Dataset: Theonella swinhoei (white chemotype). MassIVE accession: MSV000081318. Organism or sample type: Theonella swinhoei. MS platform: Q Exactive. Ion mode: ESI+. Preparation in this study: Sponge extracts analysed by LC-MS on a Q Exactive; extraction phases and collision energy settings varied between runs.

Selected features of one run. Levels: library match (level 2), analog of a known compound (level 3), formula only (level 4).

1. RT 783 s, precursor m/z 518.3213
{"MZ": [86.0968, 104.1073, 146.9817, 168.0791, 313.2726, 459.2443, 459.2887, 460.2455, 518.3278], "i": [18, 100, 26, 10, 17, 38, 32, 12, 5], "annotation": ["C5H12N+", "C5H14NO+", "C2H5NaO4P+", "", "", "", "", "", "precursor"]}
Which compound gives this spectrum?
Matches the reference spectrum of LPC 16:0: C24H50NO7P, ion [M+Na]+.

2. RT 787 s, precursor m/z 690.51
{"MZ": [268.2994, 338.3046, 339.3074, 356.3153, 357.3187, 374.3259, 375.3292, 436.2840, 510.3181, 549.4874, 550.4907], "i": [11, 26, 7, 100, 23, 39, 9, 5, 10, 80, 36], "annotation": ["", "", "", "", "", "", "", "C21H43NO6P+", "", "C35H65O4+", ""]}
Best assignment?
PE 32:1, C37H72NO8P, [M+H]+; phosphatidylethanolamine by its class-specific fragments. Only the total of carbons and double bonds is known.

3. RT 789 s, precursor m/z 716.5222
{"MZ": [81.0704, 83.0859, 95.0861, 97.1015, 109.1014, 111.1170, 121.1011, 135.1166, 149.1320, 237.2202, 265.2517, 575.5031, 576.5057], "i": [8, 11, 13, 8, 8, 5, 12, 7, 5, 10, 8, 100, 43], "annotation": ["C6H9+", "C6H11+", "C7H11+", "C7H13+", "C8H13+", "C8H15+", "C9H13+", "C10H15+", "C11H17+", "", "", "C37H67O4+", ""]}
Annotation?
phosphatidylethanolamine; PE 34:2; C39H74NO8P; [M+H]+.

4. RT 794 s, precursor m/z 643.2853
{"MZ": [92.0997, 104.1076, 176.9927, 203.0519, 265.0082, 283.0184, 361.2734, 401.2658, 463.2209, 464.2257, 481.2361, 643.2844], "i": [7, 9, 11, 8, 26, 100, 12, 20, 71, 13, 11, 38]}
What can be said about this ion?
No annotation.

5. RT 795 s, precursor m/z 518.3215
{"MZ": [86.0970, 104.1073, 146.9816, 168.0784, 184.0740, 313.2745, 459.2464, 459.3040, 460.2459, 460.2961], "i": [21, 100, 34, 14, 4, 7, 39, 21, 5, 4], "annotation": ["C5H12N+", "C5H14NO+", "C2H5NaO4P+", "", "", "C19H37O3+", "", "", "C20H40NNaO7P+ (loss of C4H10)", ""]}
Annotation?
[M+Na]+ of LPC 16:0, C24H50NO7P; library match, given at the level the spectrum supports.

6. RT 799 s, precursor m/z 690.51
{"MZ": [268.2993, 338.3047, 339.3079, 356.3152, 357.3185, 374.3260, 375.3291, 436.2821, 492.3071, 510.3183, 549.4873, 550.4906], "i": [15, 30, 7, 100, 25, 42, 10, 4, 6, 12, 71, 31], "annotation": ["", "", "", "", "", "", "", "C21H43NO6P+", "", "", "C35H65O4+", ""]}
What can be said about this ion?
Lipid: PE 32:1 (C37H72NO8P, [M+H]+). Sum composition; the individual chains are not resolved.

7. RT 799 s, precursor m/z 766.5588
{"MZ": [81.0705, 83.0860, 95.0859, 109.1014, 239.2367, 265.2509, 313.2730, 576.5037, 577.5176, 578.5209], "i": [5, 5, 9, 6, 6, 11, 6, 6, 100, 43], "annotation": ["C6H9+", "C6H11+", "C7H11+", "C8H13+", "C16H31O+", "", "", "", "", ""]}
Best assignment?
Level 3: PG 34:1 | C40H77O10P | [M+NH4]+.

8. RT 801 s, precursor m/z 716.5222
{"MZ": [67.0549, 69.0706, 81.0705, 83.0860, 95.0860, 97.1016, 109.1015, 111.1170, 121.1011, 123.1172, 135.1168, 149.1326, 237.2207, 265.2528, 575.5027, 576.5062], "i": [5, 9, 13, 11, 14, 7, 9, 6, 10, 5, 9, 6, 7, 9, 100, 49], "annotation": ["C5H7+", "C5H9+", "C6H9+", "C6H11+", "C7H11+", "C7H13+", "C8H13+", "C8H15+", "C9H13+", "C9H15+", "C10H15+", "C11H17+", "", "C18H33O+", "C37H67O4+", ""]}
Which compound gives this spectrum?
Lipid: PE 34:2 (C39H74NO8P, [M+H]+). Only the total of carbons and double bonds is known.

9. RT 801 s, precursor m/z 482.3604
{"MZ": [58.0659, 86.0969, 104.1073, 124.9999, 168.0786, 184.0731, 185.0772, 311.2577, 327.2892, 341.3056, 482.3623], "i": [22, 13, 100, 8, 6, 100, 6, 59, 16, 5, 52], "annotation": ["", "C5H12N+", "C5H14NO+", "C2H6O4P+", "", "C5H15NO4P+", "", "", "", "", "precursor"]}
Best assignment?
Level 3: C24H52NO6P | [M+H]+ | LPC O-16:0 or isomer. Branching and the place of the chain on the backbone are not determined.

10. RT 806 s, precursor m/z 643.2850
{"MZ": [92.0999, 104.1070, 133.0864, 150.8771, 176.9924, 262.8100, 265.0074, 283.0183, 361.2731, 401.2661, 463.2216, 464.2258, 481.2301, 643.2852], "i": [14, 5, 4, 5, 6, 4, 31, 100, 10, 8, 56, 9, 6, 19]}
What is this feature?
Unassigned.

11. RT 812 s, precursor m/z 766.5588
{"MZ": [57.0707, 81.0704, 95.0860, 97.1016, 109.1015, 239.2370, 265.2516, 313.2729, 576.5089, 577.5181, 578.5217], "i": [8, 7, 10, 6, 8, 7, 7, 5, 6, 100, 45], "annotation": ["C4H9+", "C6H9+", "C7H11+", "C7H13+", "C8H13+", "C16H31O+", "", "", "", "", ""]}
What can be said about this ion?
Lipid: PG 34:1 (C40H77O10P, [M+NH4]+).

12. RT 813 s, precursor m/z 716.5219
{"MZ": [67.0551, 69.0708, 81.0704, 83.0862, 95.0858, 97.1020, 109.1012, 121.1009, 123.1172, 135.1166, 149.1330, 237.2209, 265.2521, 575.5027, 576.5064], "i": [4, 6, 10, 8, 12, 6, 7, 7, 6, 10, 4, 8, 8, 100, 41], "annotation": ["C5H7+", "C5H9+", "C6H9+", "C6H11+", "C7H11+", "C7H13+", "C8H13+", "C9H13+", "C9H15+", "C10H15+", "C11H17+", "", "", "C37H67O4+", ""]}
Annotation?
PE 34:2, C39H74NO8P, [M+H]+; phosphatidylethanolamine by its class-specific fragments.

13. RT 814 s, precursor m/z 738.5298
{"MZ": [59.0498, 81.0704, 89.0601, 92.0996, 95.0858, 120.9664, 164.0088, 549.4877, 550.4917, 597.4850], "i": [4, 5, 4, 6, 9, 5, 13, 100, 42, 9], "annotation": ["C3H7O+", "C6H9+", "", "", "C7H11+", "", "", "C35H65O4+", "", "C32H70O7P+"]}
Annotation?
[M+NH4]+ of PG 32:1, C38H73O10P (rule-based lipid annotation). Sum composition; the individual chains are not resolved.

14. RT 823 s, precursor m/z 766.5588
{"MZ": [57.0707, 69.0705, 71.0862, 81.0705, 83.0861, 95.0860, 97.1016, 109.1014, 123.1170, 239.2363, 265.2525, 313.2734, 440.9968, 576.5078, 577.5182, 578.5216], "i": [5, 5, 4, 8, 8, 11, 5, 7, 4, 8, 6, 6, 5, 5, 100, 43], "annotation": ["C4H9+", "C5H9+", "C5H11+", "C6H9+", "C6H11+", "C7H11+", "C7H13+", "C8H13+", "C9H15+", "", "C18H33O+", "C19H37O3+", "", "", "C37H69O4+", ""]}
Annotation?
Fragments are those of a phosphatidylglycerol (or its isomer BMP). Mass fits PG 34:1, C40H77O10P, as [M+NH4]+.

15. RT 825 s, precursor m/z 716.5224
{"MZ": [69.0706, 81.0704, 83.0860, 95.0860, 97.1017, 109.1011, 121.1010, 123.1169, 135.1165, 219.2106, 237.2210, 265.2521, 575.5028, 576.5062], "i": [7, 9, 8, 12, 10, 7, 7, 5, 7, 4, 10, 10, 100, 45], "annotation": ["C5H9+", "C6H9+", "C6H11+", "C7H11+", "C7H13+", "C8H13+", "C9H13+", "C9H15+", "C10H15+", "C16H27+", "C16H29O+", "", "C37H67O4+", ""]}
What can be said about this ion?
phosphatidylethanolamine; PE 34:2; C39H74NO8P; [M+H]+.

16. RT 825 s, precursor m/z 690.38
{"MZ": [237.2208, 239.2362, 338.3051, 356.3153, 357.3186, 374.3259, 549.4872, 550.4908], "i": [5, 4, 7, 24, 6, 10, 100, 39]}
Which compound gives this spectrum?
No confident match or formula.

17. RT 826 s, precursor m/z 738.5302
{"MZ": [81.0706, 95.0864, 109.1017, 120.9667, 164.0085, 237.2211, 311.2579, 549.4873, 550.4914, 597.4854], "i": [4, 9, 5, 5, 17, 5, 9, 100, 42, 9], "annotation": ["C6H9+", "C7H11+", "C8H13+", "", "", "C16H29O+", "C19H35O3+", "C35H65O4+", "", "C32H70O7P+"]}
Best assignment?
Lipid: PG 32:1 (C38H73O10P, [M+NH4]+).

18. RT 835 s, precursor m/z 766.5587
{"MZ": [57.0706, 71.0863, 81.0703, 83.0862, 85.1018, 95.0861, 97.1016, 109.1014, 239.2364, 265.2516, 313.2737, 327.2890, 576.5063, 577.5181, 578.5218], "i": [5, 4, 8, 8, 4, 10, 5, 4, 7, 8, 4, 4, 6, 100, 39], "annotation": ["C4H9+", "C5H11+", "C6H9+", "C6H11+", "C6H13+", "C7H11+", "C7H13+", "C8H13+", "", "", "C19H37O3+", "C20H39O3+", "", "", ""]}
Annotation?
[M+NH4]+ of PG 34:1, C40H77O10P (rule-based lipid annotation).

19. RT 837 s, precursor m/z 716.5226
{"MZ": [67.0549, 69.0706, 81.0705, 83.0862, 89.0602, 95.0859, 97.1016, 109.1012, 111.1171, 121.1013, 135.1169, 219.2107, 237.2211, 265.2513, 575.5028, 576.5060], "i": [5, 7, 9, 8, 4, 12, 9, 7, 5, 8, 8, 4, 9, 9, 100, 42], "annotation": ["C5H7+", "C5H9+", "C6H9+", "C6H11+", "", "C7H11+", "C7H13+", "C8H13+", "C8H15+", "C9H13+", "C10H15+", "C16H27+", "C16H29O+", "", "C37H67O4+", ""]}
Identity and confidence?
phosphatidylethanolamine; PE 34:2; C39H74NO8P; [M+H]+.

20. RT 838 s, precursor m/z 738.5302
{"MZ": [83.0861, 95.0859, 120.9661, 164.0082, 237.2207, 239.2358, 549.4877, 550.4911, 597.4846], "i": [6, 8, 9, 17, 8, 6, 100, 30, 6], "annotation": ["C6H11+", "C7H11+", "", "", "", "", "C35H65O4+", "", "C32H70O7P+"]}
Identity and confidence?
Fragments are those of a phosphatidylglycerol (or its isomer BMP). Mass fits PG 32:1, C38H73O10P, as [M+NH4]+.
